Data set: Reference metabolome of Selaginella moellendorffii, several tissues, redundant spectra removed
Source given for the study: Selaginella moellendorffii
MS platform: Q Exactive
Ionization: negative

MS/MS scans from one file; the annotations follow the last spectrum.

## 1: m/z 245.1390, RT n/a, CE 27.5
mz 58.0297 | ab 70; mz 59.0138 | ab 363 | label C2H3O2-;
mz 70.0296 | ab 53; mz 74.0246 | ab 289;
mz 85.0293 | ab 179 | label C4H5O2-; mz 98.0245 | ab 89;
mz 116.0352 | ab 87; mz 116.0505 | ab 115;
mz 129.0921 | ab 23; mz 139.1129 | ab 27;
mz 157.1230 | ab 198 | label C9H17O2- loss of C3H4O3; mz 159.0920 | ab 21;
mz 183.1389 | ab 30; mz 185.1181 | ab 878 | label C10H17O3- loss of C2H4O2;
mz 201.1031 | ab 28; mz 203.0823 | ab 336;
mz 203.1288 | ab 999 | label C10H19O4- loss of C2H2O; mz 245.1384 | ab 88 | label C12H21O5- (precursor)
## 2: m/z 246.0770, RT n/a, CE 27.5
mz 59.0137 | ab 76 | label C2H3O2-; mz 72.9930 | ab 25;
mz 74.0246 | ab 24; mz 116.0502 | ab 33;
mz 142.0661 | ab 999 | label C10H8N-; mz 158.0610 | ab 126 | label C10H8NO- loss of C3H4O3;
mz 186.0560 | ab 276 | label C11H8NO2- loss of C2H4O2; mz 204.0666 | ab 497 | label C11H10NO3- loss of C2H2O
## 3: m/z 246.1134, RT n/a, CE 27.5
mz 89.0618 | ab 18; mz 91.0552 | ab 491 | label C7H7-;
mz 98.0610 | ab 250 | label C5H8NO-; mz 110.0611 | ab 82 | label C6H8NO-;
mz 118.0663 | ab 124 | label C8H8N-; mz 142.0662 | ab 69 | label C10H8N-;
mz 147.0451 | ab 341 | label C9H7O2- loss of C5H9NO; mz 164.0712 | ab 33 | label C9H10NO2- loss of C5H6O;
mz 202.1242 | ab 165 | label C13H16NO- loss of CO2; mz 204.0669 | ab 36 | label C11H10NO3- loss of C3H6;
mz 246.1137 | ab 999 | label C14H16NO3- (precursor)

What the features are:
1 (245.1390): Ion formula C12H21O5-; adduct and structure open.
2 (246.0770): Ion formula C13H12NO4-; adduct and structure open. Class: Indoles and derivatives.
3 (246.1134): Ion formula C14H16NO3-; adduct and structure open. Class: Carboxylic acids and derivatives.
